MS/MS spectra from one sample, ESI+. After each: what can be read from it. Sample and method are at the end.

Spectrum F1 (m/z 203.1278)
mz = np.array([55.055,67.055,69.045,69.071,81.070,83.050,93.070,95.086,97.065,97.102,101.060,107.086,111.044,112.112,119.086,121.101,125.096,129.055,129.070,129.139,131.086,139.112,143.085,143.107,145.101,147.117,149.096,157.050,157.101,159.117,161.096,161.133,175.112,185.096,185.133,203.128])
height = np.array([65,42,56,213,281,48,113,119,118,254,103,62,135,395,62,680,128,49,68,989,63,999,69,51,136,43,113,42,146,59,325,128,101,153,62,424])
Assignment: Likely formula C10H18O4 ([M+H]+, ion C10H19O4+). tR 8.6 min.
Assigned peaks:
- 55.055: C4H7+ (loss of C6H12O4)
- 67.055: C5H7+ (loss of C5H12O4)
- 69.071: C5H9+ (loss of C5H10O4)
- 81.070: C6H9+ (loss of C4H10O4)
- 83.050: C5H7O+ (loss of C5H12O3)
- 93.070: C7H9+ (loss of C3H10O4)
- 95.086: C7H11+ (loss of C3H8O4)
- 97.065: C6H9O+ (loss of C4H10O3)
- 97.102: C7H13+ (loss of C3H6O4)
- 101.060: C5H9O2+ (loss of C5H10O2)
- 107.086: C8H11+ (loss of C2H8O4)
- 111.044: C6H7O2+ (loss of C4H12O2)
- 119.086: C9H11+ (loss of CH8O4)
- 121.101: C9H13+ (loss of CH6O4)
- 125.096: C8H13O+ (loss of C2H6O3)
- 129.055: C6H9O3+ (loss of C4H10O)
- 131.086: C10H11+ (loss of H8O4)
- 139.112: C9H15O+ (loss of CH2O2 + H2O)
- 143.107: C8H15O2+ (loss of C2H4O2)
- 149.096: C10H13O+ (loss of 3 H2O)
- 203.128: C10H19O4+ precursor
Chance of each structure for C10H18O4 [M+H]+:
- Sebacic acid, O=C(O)CCCCCCCCC(=O)O, p=19%
- not listed, p=81%

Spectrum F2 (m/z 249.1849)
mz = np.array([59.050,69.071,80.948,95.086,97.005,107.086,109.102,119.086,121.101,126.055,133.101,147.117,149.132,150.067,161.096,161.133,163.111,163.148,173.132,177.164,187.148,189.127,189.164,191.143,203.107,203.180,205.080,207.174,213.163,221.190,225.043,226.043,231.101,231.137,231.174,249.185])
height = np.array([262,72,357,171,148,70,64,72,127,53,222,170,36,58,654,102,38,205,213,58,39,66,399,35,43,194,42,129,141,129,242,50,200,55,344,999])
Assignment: Ion formula C16H25O2+; adduct and structure open. tR 8.6 min.
Assigned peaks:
- 59.050: C3H7O+ (loss of C13H18O)
- 69.071: C5H9+ (loss of C11H16O2)
- 95.086: C7H11+ (loss of C9H14O2)
- 107.086: C8H11+ (loss of C8H14O2)
- 109.102: C8H13+ (loss of C8H12O2)
- 119.086: C9H11+ (loss of C7H14O2)
- 121.101: C9H13+ (loss of C7H12O2)
- 133.101: C10H13+ (loss of C6H12O2)
- 147.117: C11H15+ (loss of C5H10O2)
- 149.132: C11H17+ (loss of C5H8O2)
- 161.096: C11H13O+ (loss of C5H12O)
- 161.133: C12H17+ (loss of C4H8O2)
- 163.111: C11H15O+ (loss of C5H10O)
- 163.148: C12H19+ (loss of C4H6O2)
- 173.132: C13H17+ (loss of C3H8O2)
- 177.164: C13H21+ (loss of C3H4O2)
- 187.148: C14H19+ (loss of C2H6O2)
- 189.127: C13H17O+ (loss of C3H8O)
- 189.164: C14H21+ (loss of C2H4O2)
- 191.143: C13H19O+ (loss of C3H6O)
- 203.180: C15H23+ (loss of CH2O2)
- 207.174: C14H23O+ (loss of C2H2O)
- 213.163: C16H21+ (loss of 2 H2O)
- 249.185: C16H25O2+ precursor

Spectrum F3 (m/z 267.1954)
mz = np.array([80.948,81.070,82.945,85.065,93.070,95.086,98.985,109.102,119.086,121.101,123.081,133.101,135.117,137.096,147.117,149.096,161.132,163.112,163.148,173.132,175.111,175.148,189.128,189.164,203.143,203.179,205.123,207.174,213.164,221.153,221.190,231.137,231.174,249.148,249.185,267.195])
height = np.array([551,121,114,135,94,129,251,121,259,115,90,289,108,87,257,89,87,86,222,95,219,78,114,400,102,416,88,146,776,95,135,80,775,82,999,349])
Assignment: Ion formula C16H27O3+; adduct and structure open. tR 8.6 min.
Assigned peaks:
- 81.070: C6H9+ (loss of C10H18O3)
- 85.065: C5H9O+ (loss of C11H18O2)
- 93.070: C7H9+ (loss of C9H18O3)
- 95.086: C7H11+ (loss of C9H16O3)
- 109.102: C8H13+ (loss of C8H14O3)
- 119.086: C9H11+ (loss of C7H16O3)
- 121.101: C9H13+ (loss of C7H14O3)
- 123.081: C8H11O+ (loss of C8H16O2)
- 133.101: C10H13+ (loss of C6H14O3)
- 135.117: C10H15+ (loss of C6H12O3)
- 137.096: C9H13O+ (loss of C7H14O2)
- 147.117: C11H15+ (loss of C5H12O3)
- 149.096: C10H13O+ (loss of C6H14O2)
- 161.132: C12H17+ (loss of C4H10O3)
- 163.112: C11H15O+ (loss of C5H12O2)
- 163.148: C12H19+ (loss of C4H8O3)
- 173.132: C13H17+ (loss of C3H10O3)
- 175.148: C13H19+ (loss of C3H8O3)
- 189.128: C13H17O+ (loss of C3H10O2)
- 189.164: C14H21+ (loss of C2H6O3)
- 203.143: C14H19O+ (loss of C2H8O2)
- 203.179: C15H23+ (loss of CH2O2 + H2O)
- 205.123: C13H17O2+ (loss of C3H10O)
- 207.174: C14H23O+ (loss of C2H4O2)
- 213.164: C16H21+ (loss of 3 H2O)
- 221.153: C14H21O2+ (loss of C2H6O)
- 221.190: C15H25O+ (loss of CH2O2)
- 231.174: C16H23O+ (loss of 2 H2O)
- 249.185: C16H25O2+ (loss of H2O)
- 267.195: C16H27O3+ precursor

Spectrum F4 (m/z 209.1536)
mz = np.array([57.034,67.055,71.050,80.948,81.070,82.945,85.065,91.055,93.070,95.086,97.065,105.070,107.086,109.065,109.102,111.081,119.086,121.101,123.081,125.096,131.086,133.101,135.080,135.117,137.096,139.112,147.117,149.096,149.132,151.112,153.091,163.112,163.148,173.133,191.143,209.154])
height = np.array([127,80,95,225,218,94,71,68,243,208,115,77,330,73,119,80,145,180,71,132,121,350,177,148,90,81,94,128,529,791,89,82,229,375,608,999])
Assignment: Ion formula C13H21O2+; adduct and structure open. tR 8.7 min.
Assigned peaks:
- 57.034: C3H5O+ (loss of C10H16O)
- 67.055: C5H7+ (loss of C8H14O2)
- 71.050: C4H7O+ (loss of C9H14O)
- 81.070: C6H9+ (loss of C7H12O2)
- 85.065: C5H9O+ (loss of C8H12O)
- 91.055: C7H7+ (loss of C6H14O2)
- 93.070: C7H9+ (loss of C6H12O2)
- 95.086: C7H11+ (loss of C6H10O2)
- 97.065: C6H9O+ (loss of C7H12O)
- 105.070: C8H9+ (loss of C5H12O2)
- 107.086: C8H11+ (loss of C5H10O2)
- 109.065: C7H9O+ (loss of C6H12O)
- 109.102: C8H13+ (loss of C5H8O2)
- 111.081: C7H11O+ (loss of C6H10O)
- 119.086: C9H11+ (loss of C4H10O2)
- 121.101: C9H13+ (loss of C4H8O2)
- 123.081: C8H11O+ (loss of C5H10O)
- 125.096: C8H13O+ (loss of C5H8O)
- 131.086: C10H11+ (loss of C3H10O2)
- 133.101: C10H13+ (loss of C3H8O2)
- 135.080: C9H11O+ (loss of C4H10O)
- 135.117: C10H15+ (loss of C3H6O2)
- 137.096: C9H13O+ (loss of C4H8O)
- 139.112: C9H15O+ (loss of C4H6O)
- 147.117: C11H15+ (loss of C2H6O2)
- 149.096: C10H13O+ (loss of C3H8O)
- 149.132: C11H17+ (loss of C2H4O2)
- 151.112: C10H15O+ (loss of C3H6O)
- 153.091: C9H13O2+ (loss of C4H8)
- 163.112: C11H15O+ (loss of C2H6O)
- 163.148: C12H19+ (loss of CH2O2)
- 173.133: C13H17+ (loss of 2 H2O)
- 191.143: C13H19O+ (loss of H2O)
- 209.154: C13H21O2+ precursor

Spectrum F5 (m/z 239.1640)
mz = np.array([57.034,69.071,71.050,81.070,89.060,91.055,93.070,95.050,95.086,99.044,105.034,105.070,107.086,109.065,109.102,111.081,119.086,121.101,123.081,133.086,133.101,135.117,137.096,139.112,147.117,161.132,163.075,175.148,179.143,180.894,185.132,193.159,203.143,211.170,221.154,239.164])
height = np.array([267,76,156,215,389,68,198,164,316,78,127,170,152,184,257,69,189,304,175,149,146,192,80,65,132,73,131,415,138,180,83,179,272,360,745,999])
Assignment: Ion formula C14H23O3+; adduct and structure open. tR 8.8 min.
Assigned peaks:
- 57.034: C3H5O+ (loss of C11H18O2)
- 69.071: C5H9+ (loss of C9H14O3)
- 71.050: C4H7O+ (loss of C10H16O2)
- 81.070: C6H9+ (loss of C8H14O3)
- 91.055: C7H7+ (loss of C7H16O3)
- 93.070: C7H9+ (loss of C7H14O3)
- 95.050: C6H7O+ (loss of C8H16O2)
- 95.086: C7H11+ (loss of C7H12O3)
- 99.044: C5H7O2+ (loss of C9H16O)
- 105.034: C7H5O+ (loss of C7H18O2)
- 105.070: C8H9+ (loss of C6H14O3)
- 107.086: C8H11+ (loss of C6H12O3)
- 109.065: C7H9O+ (loss of C7H14O2)
- 109.102: C8H13+ (loss of C6H10O3)
- 111.081: C7H11O+ (loss of C7H12O2)
- 119.086: C9H11+ (loss of C5H12O3)
- 121.101: C9H13+ (loss of C5H10O3)
- 123.081: C8H11O+ (loss of C6H12O2)
- 133.101: C10H13+ (loss of C4H10O3)
- 135.117: C10H15+ (loss of C4H8O3)
- 137.096: C9H13O+ (loss of C5H10O2)
- 139.112: C9H15O+ (loss of C5H8O2)
- 147.117: C11H15+ (loss of C3H8O3)
- 161.132: C12H17+ (loss of C2H6O3)
- 175.148: C13H19+ (loss of CH2O2 + H2O)
- 179.143: C12H19O+ (loss of C2H4O2)
- 185.132: C14H17+ (loss of 3 H2O)
- 193.159: C13H21O+ (loss of CH2O2)
- 203.143: C14H19O+ (loss of 2 H2O)
- 211.170: C13H23O2+ (loss of CO)
- 221.154: C14H21O2+ (loss of H2O)
- 239.164: C14H23O3+ precursor

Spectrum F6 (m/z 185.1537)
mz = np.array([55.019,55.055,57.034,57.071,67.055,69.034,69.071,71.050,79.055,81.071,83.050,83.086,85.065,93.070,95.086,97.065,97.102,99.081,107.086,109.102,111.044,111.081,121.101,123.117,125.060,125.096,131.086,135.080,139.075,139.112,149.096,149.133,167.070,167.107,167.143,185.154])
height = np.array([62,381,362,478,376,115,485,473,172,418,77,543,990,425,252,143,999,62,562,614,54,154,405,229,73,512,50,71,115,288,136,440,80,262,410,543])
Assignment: Likely formula C11H20O2 ([M+H]+, ion C11H21O2+). tR 8.8 min.
Assigned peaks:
- 55.019: C3H3O+ (loss of C8H18O)
- 55.055: C4H7+ (loss of C7H14O2)
- 57.034: C3H5O+ (loss of C8H16O)
- 57.071: C4H9+ (loss of C7H12O2)
- 67.055: C5H7+ (loss of C6H14O2)
- 69.034: C4H5O+ (loss of C7H16O)
- 69.071: C5H9+ (loss of C6H12O2)
- 71.050: C4H7O+ (loss of C7H14O)
- 79.055: C6H7+ (loss of C5H14O2)
- 81.071: C6H9+ (loss of C5H12O2)
- 83.050: C5H7O+ (loss of C6H14O)
- 83.086: C6H11+ (loss of C5H10O2)
- 85.065: C5H9O+ (loss of C6H12O)
- 93.070: C7H9+ (loss of C4H12O2)
- 95.086: C7H11+ (loss of C4H10O2)
- 97.065: C6H9O+ (loss of C5H12O)
- 97.102: C7H13+ (loss of C4H8O2)
- 99.081: C6H11O+ (loss of C5H10O)
- 107.086: C8H11+ (loss of C3H10O2)
- 109.102: C8H13+ (loss of C3H8O2)
- 111.081: C7H11O+ (loss of C4H10O)
- 121.101: C9H13+ (loss of C2H8O2)
- 123.117: C9H15+ (loss of C2H6O2)
- 125.096: C8H13O+ (loss of C3H8O)
- 139.112: C9H15O+ (loss of C2H6O)
- 149.133: C11H17+ (loss of 2 H2O)
- 167.143: C11H19O+ (loss of H2O)
- 185.154: C11H21O2+ precursor

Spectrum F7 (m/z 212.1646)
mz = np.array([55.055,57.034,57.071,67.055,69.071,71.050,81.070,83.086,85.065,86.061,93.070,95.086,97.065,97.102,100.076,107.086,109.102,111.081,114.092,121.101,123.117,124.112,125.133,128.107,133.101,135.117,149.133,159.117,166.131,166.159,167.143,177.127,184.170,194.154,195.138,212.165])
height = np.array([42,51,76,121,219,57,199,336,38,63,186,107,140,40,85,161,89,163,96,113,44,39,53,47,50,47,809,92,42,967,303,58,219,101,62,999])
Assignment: Ion formula C12H22NO2+; adduct and structure open. tR 8.8 min.
Assigned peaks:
- 55.055: C4H7+ (loss of C8H15NO2)
- 57.034: C3H5O+ (loss of C9H17NO)
- 57.071: C4H9+ (loss of C8H13NO2)
- 67.055: C5H7+ (loss of C7H15NO2)
- 69.071: C5H9+ (loss of C7H13NO2)
- 71.050: C4H7O+ (loss of C8H15NO)
- 81.070: C6H9+ (loss of C6H13NO2)
- 83.086: C6H11+ (loss of C6H11NO2)
- 86.061: C4H8NO+ (loss of C8H14O)
- 93.070: C7H9+ (loss of C5H13NO2)
- 95.086: C7H11+ (loss of C5H11NO2)
- 97.065: C6H9O+ (loss of C6H13NO)
- 97.102: C7H13+ (loss of C5H9NO2)
- 100.076: C5H10NO+ (loss of C7H12O)
- 107.086: C8H11+ (loss of C4H11NO2)
- 109.102: C8H13+ (loss of C4H9NO2)
- 111.081: C7H11O+ (loss of C5H11NO)
- 114.092: C6H12NO+ (loss of C6H10O)
- 121.101: C9H13+ (loss of C3H9NO2)
- 123.117: C9H15+ (loss of C3H7NO2)
- 124.112: C8H14N+ (loss of C4H8O2)
- 125.133: C9H17+ (loss of C3H5NO2)
- 128.107: C7H14NO+ (loss of C5H8O)
- 133.101: C10H13+ (loss of C2H9NO2)
- 135.117: C10H15+ (loss of C2H7NO2)
- 149.133: C11H17+ (loss of CH5NO2)
- 159.117: C12H15+ (loss of 2 H2O + NH3)
- 166.159: C11H20N+ (loss of CH2O2)
- 167.143: C11H19O+ (loss of CH3NO)
- 177.127: C12H17O+ (loss of H2O + NH3)
- 184.170: C11H22NO+ (loss of CO)
- 194.154: C12H20NO+ (loss of H2O)
- 195.138: C12H19O2+ (loss of NH3)
- 212.165: C12H22NO2+ precursor

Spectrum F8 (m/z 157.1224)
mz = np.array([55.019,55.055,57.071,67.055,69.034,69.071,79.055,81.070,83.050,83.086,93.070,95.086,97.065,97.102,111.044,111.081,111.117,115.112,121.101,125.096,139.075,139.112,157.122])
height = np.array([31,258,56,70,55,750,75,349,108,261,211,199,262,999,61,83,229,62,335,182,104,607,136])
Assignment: Likely formula C9H16O2 ([M+H]+, ion C9H17O2+). tR 8.8 min.
Assigned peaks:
- 55.055: C4H7+ (loss of C5H10O2)
- 57.071: C4H9+ (loss of C5H8O2)
- 67.055: C5H7+ (loss of C4H10O2)
- 69.034: C4H5O+ (loss of C5H12O)
- 69.071: C5H9+ (loss of C4H8O2)
- 79.055: C6H7+ (loss of C3H10O2)
- 81.070: C6H9+ (loss of C3H8O2)
- 83.050: C5H7O+ (loss of C4H10O)
- 83.086: C6H11+ (loss of C3H6O2)
- 93.070: C7H9+ (loss of C2H8O2)
- 95.086: C7H11+ (loss of C2H6O2)
- 97.065: C6H9O+ (loss of C3H8O)
- 97.102: C7H13+ (loss of C2H4O2)
- 111.081: C7H11O+ (loss of C2H6O)
- 111.117: C8H15+ (loss of CH2O2)
- 115.112: C7H15O+ (loss of C2H2O)
- 121.101: C9H13+ (loss of 2 H2O)
- 125.096: C8H13O+ (loss of CH4O)
- 139.112: C9H15O+ (loss of H2O)
- 157.122: C9H17O2+ precursor
Chance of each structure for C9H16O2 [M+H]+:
- Delta-nonalactone, CCCCC1CCCC(=O)O1, p=28%
- -Nonanolactone, CCCCCC1CCC(=O)O1, p=14%
- 3-Methyl-4-octanolide, CCCCC1OC(=O)CC1C, p=5%
- 4-Hydroxynonenal, CCCCCC(O)C=CC=O, p=3%
- not listed, p=50%

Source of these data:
Species named by the depositors: Bathymodiolus antarcticus|1684310
Instrument: Q Exactive
Preparation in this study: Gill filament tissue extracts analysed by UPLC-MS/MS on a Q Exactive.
Sample: material: gill filament
Data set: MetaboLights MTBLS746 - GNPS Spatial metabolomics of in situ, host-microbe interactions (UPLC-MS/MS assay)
Keywords: GNPS Metabolomics MetaboLights
